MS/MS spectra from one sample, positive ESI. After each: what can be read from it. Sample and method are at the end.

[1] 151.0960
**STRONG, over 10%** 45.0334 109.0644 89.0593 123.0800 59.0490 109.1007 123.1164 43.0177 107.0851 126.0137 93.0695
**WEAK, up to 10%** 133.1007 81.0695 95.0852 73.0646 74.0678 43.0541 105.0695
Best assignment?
Composition C6H15O4+; not identified further. May be an in-source fragment. It comes off at 9.0 min.
Fragment ions: m/z 89.0593 C4H9O2+; m/z 73.0646 C4H9O+; m/z 59.0490 C3H7O+; m/z 45.0334 C2H5O+; m/z 43.0541 C3H7+; m/z 43.0177 C2H3O+

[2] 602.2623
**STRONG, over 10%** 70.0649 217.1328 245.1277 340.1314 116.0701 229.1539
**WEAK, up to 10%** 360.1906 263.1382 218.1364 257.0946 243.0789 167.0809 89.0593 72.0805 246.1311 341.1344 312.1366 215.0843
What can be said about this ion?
Likely formula C29H39N5O7S ([M+H]+, ion C29H40N5O7S+). It comes off at 9.0 min.
Fragment ions: m/z 340.1314 C15H22N3O4S+; m/z 263.1382 C14H19N2O3+; m/z 245.1277 C14H17N2O2+; m/z 229.1539 C11H21N2O3+; m/z 217.1328 C13H17N2O+; m/z 167.0809 C8H11N2O2+; m/z 116.0701 C5H10NO2+; m/z 72.0805 C4H10N+; m/z 70.0649 C4H8N+
Structure candidates for C29H39N5O7S [M+H]+, most likely first: CSCCC(NC(=O)C1CCC(=O)N1)C(=O)N1CCCC1C(=O)NC(Cc1ccccc1)C(=O)N1CCCC1C(=O)O (in silico), p=21%; other, p=79%

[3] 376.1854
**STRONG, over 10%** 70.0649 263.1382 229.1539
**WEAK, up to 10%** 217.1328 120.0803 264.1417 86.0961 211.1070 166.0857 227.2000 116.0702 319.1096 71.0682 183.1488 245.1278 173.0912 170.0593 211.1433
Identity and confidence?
Likely formula C19H25N3O5 ([M+H]+, ion C19H26N3O5+). It comes off at 9.0 min.
Fragment ions: m/z 263.1382 C14H19N2O3+; m/z 229.1539 C11H21N2O3+; m/z 217.1328 C13H17N2O+; m/z 211.1070 C10H15N2O3+; m/z 120.0803 C8H10N+; m/z 86.0961 C5H12N+; m/z 70.0649 C4H8N+
Structure candidates for C19H25N3O5 [M+H]+, most likely first: CC(=O)NC(C)C(=O)N1CCCC1C(=O)NC(Cc1ccccc1)C(=O)O (in silico), p=16%; other, p=84%

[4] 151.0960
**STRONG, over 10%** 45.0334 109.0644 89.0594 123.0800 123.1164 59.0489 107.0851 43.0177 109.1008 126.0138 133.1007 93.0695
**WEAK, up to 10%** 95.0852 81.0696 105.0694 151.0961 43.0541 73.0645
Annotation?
Composition C6H15O4+; not identified further. May be an in-source fragment. It comes off at 9.0 min.
Fragment ions: m/z 151.0961 C6H15O4+ precursor; m/z 89.0594 C4H9O2+; m/z 73.0645 C4H9O+; m/z 59.0489 C3H7O+; m/z 45.0334 C2H5O+; m/z 43.0541 C3H7+; m/z 43.0177 C2H3O+

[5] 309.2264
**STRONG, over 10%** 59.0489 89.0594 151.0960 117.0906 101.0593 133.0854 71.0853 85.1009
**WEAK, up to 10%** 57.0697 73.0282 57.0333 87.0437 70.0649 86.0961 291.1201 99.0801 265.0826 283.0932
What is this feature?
Likely formula C15H32O6 ([M+H]+, ion C15H33O6+). Likely class: Organooxygen compounds. It comes off at 9.0 min.
Fragment ions: m/z 151.0960 C6H15O4+; m/z 133.0854 C6H13O3+; m/z 117.0906 C6H13O2+; m/z 101.0593 C5H9O2+; m/z 89.0594 C4H9O2+; m/z 87.0437 C4H7O2+; m/z 85.1009 C6H13+; m/z 73.0282 C3H5O2+; m/z 71.0853 C5H11+; m/z 59.0489 C3H7O+; m/z 57.0697 C4H9+; m/z 57.0333 C3H5O+

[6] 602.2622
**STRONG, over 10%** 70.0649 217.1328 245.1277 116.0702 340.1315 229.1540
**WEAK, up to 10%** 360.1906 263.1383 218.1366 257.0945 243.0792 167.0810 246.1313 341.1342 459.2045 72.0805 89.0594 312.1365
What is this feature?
Likely formula C29H39N5O7S ([M+H]+, ion C29H40N5O7S+). It comes off at 9.1 min.
Fragment ions: m/z 340.1315 C15H22N3O4S+; m/z 263.1383 C14H19N2O3+; m/z 245.1277 C14H17N2O2+; m/z 229.1540 C11H21N2O3+; m/z 217.1328 C13H17N2O+; m/z 167.0810 C8H11N2O2+; m/z 116.0702 C5H10NO2+; m/z 70.0649 C4H8N+
Structure candidates for C29H39N5O7S [M+H]+, most likely first: CSCCC(NC(=O)C1CCC(=O)N1)C(=O)N1CCCC1C(=O)NC(Cc1ccccc1)C(=O)N1CCCC1C(=O)O (in silico), p=21%; other, p=79%

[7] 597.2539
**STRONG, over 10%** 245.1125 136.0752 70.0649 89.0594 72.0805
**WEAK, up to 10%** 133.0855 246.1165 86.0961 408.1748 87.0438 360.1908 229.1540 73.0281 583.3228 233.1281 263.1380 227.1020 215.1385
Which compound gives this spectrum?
Likely formula C30H36N4O9 ([M+H]+, ion C30H37N4O9+). It comes off at 9.1 min.
Fragment ions: m/z 408.1748 C19H26N3O7+; m/z 245.1125 C10H17N2O5+; m/z 136.0752 C8H10NO+; m/z 133.0855 C6H13O3+; m/z 89.0594 C4H9O2+; m/z 86.0961 C5H12N+; m/z 72.0805 C4H10N+; m/z 70.0649 C4H8N+
Structure candidates for C30H36N4O9 [M+H]+, most likely first: CC(=O)NC(Cc1ccccc1)C(=O)NC(Cc1ccc(O)cc1)C(=O)N1CCCC1C(=O)NC(CCC(=O)O)C(=O)O (in silico), p=10%; other, p=90%

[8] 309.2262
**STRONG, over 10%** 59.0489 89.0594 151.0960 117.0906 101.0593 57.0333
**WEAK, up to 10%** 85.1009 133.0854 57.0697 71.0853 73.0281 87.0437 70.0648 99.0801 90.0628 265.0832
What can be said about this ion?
Likely formula C15H32O6 ([M+H]+, ion C15H33O6+). Likely class: Organooxygen compounds. It comes off at 9.1 min.
Fragment ions: m/z 151.0960 C6H15O4+; m/z 133.0854 C6H13O3+; m/z 117.0906 C6H13O2+; m/z 101.0593 C5H9O2+; m/z 89.0594 C4H9O2+; m/z 87.0437 C4H7O2+; m/z 85.1009 C6H13+; m/z 73.0281 C3H5O2+; m/z 71.0853 C5H11+; m/z 59.0489 C3H7O+; m/z 57.0697 C4H9+; m/z 57.0333 C3H5O+

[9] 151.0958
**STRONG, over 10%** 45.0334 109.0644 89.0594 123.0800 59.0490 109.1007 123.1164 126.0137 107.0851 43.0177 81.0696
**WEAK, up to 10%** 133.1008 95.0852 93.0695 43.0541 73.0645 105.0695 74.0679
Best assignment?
Composition C6H15O4+; not identified further. May be an in-source fragment. It comes off at 9.1 min.
Fragment ions: m/z 89.0594 C4H9O2+; m/z 73.0645 C4H9O+; m/z 59.0490 C3H7O+; m/z 45.0334 C2H5O+; m/z 43.0541 C3H7+; m/z 43.0177 C2H3O+

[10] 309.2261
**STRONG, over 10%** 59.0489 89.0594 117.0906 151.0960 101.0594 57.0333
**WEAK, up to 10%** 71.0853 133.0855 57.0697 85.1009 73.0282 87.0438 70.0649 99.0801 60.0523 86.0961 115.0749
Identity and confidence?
Likely formula C15H32O6 ([M+H]+, ion C15H33O6+). Likely class: Organooxygen compounds. It comes off at 9.1 min.
Fragment ions: m/z 151.0960 C6H15O4+; m/z 133.0855 C6H13O3+; m/z 117.0906 C6H13O2+; m/z 101.0594 C5H9O2+; m/z 89.0594 C4H9O2+; m/z 87.0438 C4H7O2+; m/z 85.1009 C6H13+; m/z 73.0282 C3H5O2+; m/z 71.0853 C5H11+; m/z 59.0489 C3H7O+; m/z 57.0697 C4H9+; m/z 57.0333 C3H5O+

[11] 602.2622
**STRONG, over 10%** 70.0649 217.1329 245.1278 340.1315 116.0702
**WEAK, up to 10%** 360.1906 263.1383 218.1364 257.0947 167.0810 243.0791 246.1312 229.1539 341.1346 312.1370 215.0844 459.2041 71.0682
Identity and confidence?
Likely formula C29H39N5O7S ([M+H]+, ion C29H40N5O7S+). It comes off at 9.1 min.
Fragment ions: m/z 340.1315 C15H22N3O4S+; m/z 263.1383 C14H19N2O3+; m/z 245.1278 C14H17N2O2+; m/z 217.1329 C13H17N2O+; m/z 167.0810 C8H11N2O2+; m/z 116.0702 C5H10NO2+; m/z 70.0649 C4H8N+
Structure candidates for C29H39N5O7S [M+H]+, most likely first: CSCCC(NC(=O)C1CCC(=O)N1)C(=O)N1CCCC1C(=O)NC(Cc1ccccc1)C(=O)N1CCCC1C(=O)O (in silico), p=21%; other, p=79%

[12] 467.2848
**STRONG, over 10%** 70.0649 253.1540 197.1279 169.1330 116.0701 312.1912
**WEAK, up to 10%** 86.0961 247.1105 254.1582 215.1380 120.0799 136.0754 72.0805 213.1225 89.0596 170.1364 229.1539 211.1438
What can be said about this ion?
Likely formula C23H38N4O6 ([M+H]+, ion C23H39N4O6+). It comes off at 9.1 min.
Fragment ions: m/z 312.1912 C15H26N3O4+; m/z 253.1540 C13H21N2O3+; m/z 247.1105 C18H15O+; m/z 229.1539 C11H21N2O3+; m/z 215.1380 C10H19N2O3+; m/z 213.1225 C10H17N2O3+; m/z 197.1279 C10H17N2O2+; m/z 169.1330 C9H17N2O+; m/z 136.0754 C8H10NO+; m/z 120.0799 C8H10N+; m/z 116.0701 C5H10NO2+; m/z 86.0961 C5H12N+; m/z 72.0805 C4H10N+; m/z 70.0649 C4H8N+

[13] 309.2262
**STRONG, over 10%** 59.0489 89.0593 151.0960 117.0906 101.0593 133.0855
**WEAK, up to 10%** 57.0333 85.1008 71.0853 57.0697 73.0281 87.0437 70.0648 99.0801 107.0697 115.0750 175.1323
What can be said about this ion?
Likely formula C15H32O6 ([M+H]+, ion C15H33O6+). Likely class: Organooxygen compounds. It comes off at 9.1 min.
Fragment ions: m/z 151.0960 C6H15O4+; m/z 133.0855 C6H13O3+; m/z 117.0906 C6H13O2+; m/z 101.0593 C5H9O2+; m/z 89.0593 C4H9O2+; m/z 87.0437 C4H7O2+; m/z 85.1008 C6H13+; m/z 73.0281 C3H5O2+; m/z 71.0853 C5H11+; m/z 59.0489 C3H7O+; m/z 57.0697 C4H9+; m/z 57.0333 C3H5O+

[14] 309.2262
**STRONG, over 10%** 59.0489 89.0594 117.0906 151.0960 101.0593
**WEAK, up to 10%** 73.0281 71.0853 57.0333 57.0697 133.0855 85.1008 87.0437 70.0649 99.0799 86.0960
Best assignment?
Likely formula C15H32O6 ([M+H]+, ion C15H33O6+). It comes off at 9.1 min.
Fragment ions: m/z 151.0960 C6H15O4+; m/z 133.0855 C6H13O3+; m/z 117.0906 C6H13O2+; m/z 101.0593 C5H9O2+; m/z 89.0594 C4H9O2+; m/z 87.0437 C4H7O2+; m/z 85.1008 C6H13+; m/z 73.0281 C3H5O2+; m/z 71.0853 C5H11+; m/z 59.0489 C3H7O+; m/z 57.0697 C4H9+; m/z 57.0333 C3H5O+

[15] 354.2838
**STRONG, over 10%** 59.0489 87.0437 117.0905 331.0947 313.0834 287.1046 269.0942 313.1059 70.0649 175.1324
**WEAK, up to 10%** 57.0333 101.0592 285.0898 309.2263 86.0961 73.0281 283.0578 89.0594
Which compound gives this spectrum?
Likely formula C17H36O6 ([M+NH4]+, ion C17H40NO6+). It comes off at 9.1 min.
Fragment ions: m/z 309.2263 C15H33O6+; m/z 175.1324 C9H19O3+; m/z 117.0905 C6H13O2+; m/z 101.0592 C5H9O2+; m/z 89.0594 C4H9O2+; m/z 87.0437 C4H7O2+; m/z 73.0281 C3H5O2+; m/z 59.0489 C3H7O+; m/z 57.0333 C3H5O+
Structure candidates for C17H36O6 [M+NH4]+, most likely first: CCOCC(C)OCC(C)OCC(C)OCC(C)OCC(C)O, p=10%; other, p=90%

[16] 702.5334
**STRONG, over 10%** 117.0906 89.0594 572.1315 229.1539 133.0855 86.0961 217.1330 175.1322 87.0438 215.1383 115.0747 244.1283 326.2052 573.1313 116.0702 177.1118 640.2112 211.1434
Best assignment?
Composition C35H76NO12+; not identified further. It comes off at 9.1 min.
Fragment ions: m/z 177.1118 C8H17O4+; m/z 175.1322 C9H19O3+; m/z 133.0855 C6H13O3+; m/z 117.0906 C6H13O2+; m/z 115.0747 C6H11O2+; m/z 89.0594 C4H9O2+; m/z 87.0438 C4H7O2+

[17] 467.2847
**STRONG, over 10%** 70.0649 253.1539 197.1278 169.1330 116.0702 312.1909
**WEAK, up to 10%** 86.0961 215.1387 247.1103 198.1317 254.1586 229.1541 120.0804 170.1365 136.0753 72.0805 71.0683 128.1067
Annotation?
Likely formula C23H38N4O6 ([M+H]+, ion C23H39N4O6+). It comes off at 9.1 min.
Fragment ions: m/z 312.1909 C15H26N3O4+; m/z 253.1539 C13H21N2O3+; m/z 247.1103 C18H15O+; m/z 229.1541 C11H21N2O3+; m/z 215.1387 C10H19N2O3+; m/z 197.1278 C10H17N2O2+; m/z 169.1330 C9H17N2O+; m/z 120.0804 C8H10N+; m/z 116.0702 C5H10NO2+; m/z 86.0961 C5H12N+; m/z 70.0649 C4H8N+

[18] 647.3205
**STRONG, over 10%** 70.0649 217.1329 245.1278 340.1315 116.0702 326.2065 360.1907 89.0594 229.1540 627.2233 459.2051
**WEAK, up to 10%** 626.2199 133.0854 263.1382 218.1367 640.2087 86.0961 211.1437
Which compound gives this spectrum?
Likely formula C31H43N5O7S ([M+NH4]+, ion C31H47N6O7S+). It comes off at 9.1 min.
Fragment ions: m/z 459.2051 C23H31N4O4S+; m/z 326.2065 C16H28N3O4+; m/z 263.1382 C14H19N2O3+; m/z 245.1278 C14H17N2O2+; m/z 229.1540 C11H21N2O3+; m/z 217.1329 C13H17N2O+; m/z 211.1437 C11H19N2O2+; m/z 116.0702 C5H10NO2+; m/z 86.0961 C5H12N+; m/z 70.0649 C4H8N+

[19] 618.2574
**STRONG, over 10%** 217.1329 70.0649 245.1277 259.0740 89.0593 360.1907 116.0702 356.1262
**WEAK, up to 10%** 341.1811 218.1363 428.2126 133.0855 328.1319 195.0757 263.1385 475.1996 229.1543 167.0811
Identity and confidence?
Likely formula C29H39N5O8S ([M+H]+, ion C29H40N5O8S+). Likely class: Polypeptides. It comes off at 9.1 min.
Fragment ions: m/z 475.1996 C23H31N4O5S+; m/z 356.1262 C15H22N3O5S+; m/z 341.1811 C15H25N4O5+; m/z 263.1385 C14H19N2O3+; m/z 245.1277 C14H17N2O2+; m/z 229.1543 C11H21N2O3+; m/z 217.1329 C13H17N2O+; m/z 195.0757 C9H11N2O3+; m/z 167.0811 C8H11N2O2+; m/z 116.0702 C5H10NO2+; m/z 70.0649 C4H8N+

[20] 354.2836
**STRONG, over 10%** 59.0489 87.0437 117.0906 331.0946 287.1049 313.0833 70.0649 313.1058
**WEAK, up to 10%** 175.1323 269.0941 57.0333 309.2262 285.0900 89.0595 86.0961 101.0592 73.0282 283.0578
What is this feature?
Likely formula C17H36O6 ([M+NH4]+, ion C17H40NO6+). Likely class: Organooxygen compounds. It comes off at 9.1 min.
Fragment ions: m/z 309.2262 C15H33O6+; m/z 175.1323 C9H19O3+; m/z 117.0906 C6H13O2+; m/z 101.0592 C5H9O2+; m/z 89.0595 C4H9O2+; m/z 87.0437 C4H7O2+; m/z 73.0282 C3H5O2+; m/z 59.0489 C3H7O+; m/z 57.0333 C3H5O+
Structure candidates for C17H36O6 [M+NH4]+, most likely first: CCOCC(C)OCC(C)OCC(C)OCC(C)OCC(C)O, p=10%; other, p=90%

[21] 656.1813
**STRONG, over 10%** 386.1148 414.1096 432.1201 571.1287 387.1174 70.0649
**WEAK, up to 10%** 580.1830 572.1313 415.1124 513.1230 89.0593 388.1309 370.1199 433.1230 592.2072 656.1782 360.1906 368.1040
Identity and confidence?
Unassigned. It comes off at 9.1 min.

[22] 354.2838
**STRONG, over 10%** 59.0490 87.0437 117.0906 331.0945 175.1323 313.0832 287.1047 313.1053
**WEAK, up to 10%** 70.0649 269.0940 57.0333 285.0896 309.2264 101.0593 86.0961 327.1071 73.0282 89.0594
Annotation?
Likely formula C17H36O6 ([M+NH4]+, ion C17H40NO6+). It comes off at 9.1 min.
Fragment ions: m/z 309.2264 C15H33O6+; m/z 175.1323 C9H19O3+; m/z 117.0906 C6H13O2+; m/z 101.0593 C5H9O2+; m/z 89.0594 C4H9O2+; m/z 87.0437 C4H7O2+; m/z 73.0282 C3H5O2+; m/z 59.0490 C3H7O+; m/z 57.0333 C3H5O+
Structure candidates for C17H36O6 [M+NH4]+, most likely first: CCOCC(C)OCC(C)OCC(C)OCC(C)OCC(C)O, p=10%; other, p=90%

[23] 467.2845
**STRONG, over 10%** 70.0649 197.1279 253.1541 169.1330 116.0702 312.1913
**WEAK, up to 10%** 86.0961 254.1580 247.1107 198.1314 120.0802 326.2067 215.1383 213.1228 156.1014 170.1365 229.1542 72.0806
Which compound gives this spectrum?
Likely formula C23H38N4O6 ([M+H]+, ion C23H39N4O6+). Likely class: Polypeptides. It comes off at 9.1 min.
Fragment ions: m/z 326.2067 C16H28N3O4+; m/z 312.1913 C15H26N3O4+; m/z 253.1541 C13H21N2O3+; m/z 247.1107 C18H15O+; m/z 215.1383 C10H19N2O3+; m/z 197.1279 C10H17N2O2+; m/z 169.1330 C9H17N2O+; m/z 120.0802 C8H10N+; m/z 116.0702 C5H10NO2+; m/z 86.0961 C5H12N+; m/z 70.0649 C4H8N+

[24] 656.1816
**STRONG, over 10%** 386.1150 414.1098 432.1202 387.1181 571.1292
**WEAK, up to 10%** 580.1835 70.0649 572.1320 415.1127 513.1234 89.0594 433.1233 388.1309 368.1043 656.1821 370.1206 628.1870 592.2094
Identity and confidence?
Not annotated. It comes off at 9.1 min.

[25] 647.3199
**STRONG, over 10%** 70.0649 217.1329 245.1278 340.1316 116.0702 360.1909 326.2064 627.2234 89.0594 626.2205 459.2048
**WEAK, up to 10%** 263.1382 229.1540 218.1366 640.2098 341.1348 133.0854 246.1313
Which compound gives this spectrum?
Likely formula C31H43N5O7S ([M+NH4]+, ion C31H47N6O7S+). It comes off at 9.1 min.
Fragment ions: m/z 459.2048 C23H31N4O4S+; m/z 326.2064 C16H28N3O4+; m/z 263.1382 C14H19N2O3+; m/z 245.1278 C14H17N2O2+; m/z 229.1540 C11H21N2O3+; m/z 217.1329 C13H17N2O+; m/z 116.0702 C5H10NO2+; m/z 70.0649 C4H8N+

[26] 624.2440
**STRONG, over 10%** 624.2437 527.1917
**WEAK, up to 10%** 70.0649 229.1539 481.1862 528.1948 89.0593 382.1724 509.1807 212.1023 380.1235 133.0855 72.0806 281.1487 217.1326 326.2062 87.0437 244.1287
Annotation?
Likely formula C29H39N5O7S ([M+Na]+, ion C29H39N5NaO7S+). It comes off at 9.1 min.
Fragment ions: m/z 624.2437 C29H39N5NaO7S+ precursor; m/z 527.1917 C24H32N4NaO6S+; m/z 509.1807 C24H30N4NaO5S+; m/z 481.1862 C23H30N4NaO4S+; m/z 326.2062 C16H28N3O4+; m/z 281.1487 C14H21N2O4+; m/z 244.1287 C10H18N3O4+; m/z 229.1539 C11H21N2O3+; m/z 217.1326 C13H17N2O+; m/z 212.1023 C9H14N3O3+; m/z 87.0437 C4H7O2+; m/z 72.0806 C4H10N+; m/z 70.0649 C4H8N+

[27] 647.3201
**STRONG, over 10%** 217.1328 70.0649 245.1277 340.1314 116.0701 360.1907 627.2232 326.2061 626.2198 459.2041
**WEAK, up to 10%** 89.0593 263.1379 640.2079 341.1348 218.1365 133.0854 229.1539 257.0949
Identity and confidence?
Likely formula C31H43N5O7S ([M+NH4]+, ion C31H47N6O7S+). It comes off at 9.1 min.
Fragment ions: m/z 459.2041 C23H31N4O4S+; m/z 326.2061 C16H28N3O4+; m/z 263.1379 C14H19N2O3+; m/z 245.1277 C14H17N2O2+; m/z 229.1539 C11H21N2O3+; m/z 217.1328 C13H17N2O+; m/z 116.0701 C5H10NO2+; m/z 70.0649 C4H8N+

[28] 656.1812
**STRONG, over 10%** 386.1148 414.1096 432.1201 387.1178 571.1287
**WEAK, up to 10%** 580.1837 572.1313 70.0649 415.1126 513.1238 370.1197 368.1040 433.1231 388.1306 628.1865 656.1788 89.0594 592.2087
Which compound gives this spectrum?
No confident match or formula. It comes off at 9.2 min.

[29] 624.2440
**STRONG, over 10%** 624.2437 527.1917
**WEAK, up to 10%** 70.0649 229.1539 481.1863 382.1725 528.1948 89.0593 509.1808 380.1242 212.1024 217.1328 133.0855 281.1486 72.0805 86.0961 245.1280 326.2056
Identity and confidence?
Likely formula C29H39N5O7S ([M+Na]+, ion C29H39N5NaO7S+). It comes off at 9.2 min.
Fragment ions: m/z 624.2437 C29H39N5NaO7S+ precursor; m/z 527.1917 C24H32N4NaO6S+; m/z 509.1808 C24H30N4NaO5S+; m/z 481.1863 C23H30N4NaO4S+; m/z 281.1486 C14H21N2O4+; m/z 229.1539 C11H21N2O3+; m/z 217.1328 C13H17N2O+; m/z 212.1024 C9H14N3O3+; m/z 86.0961 C5H12N+; m/z 72.0805 C4H10N+; m/z 70.0649 C4H8N+

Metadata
Organism or sample type: Archangium primigenium
Acquired on: Orbitrap Fusion
Method: Orbitrap Fusion
Data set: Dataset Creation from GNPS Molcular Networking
Tags: Archangium
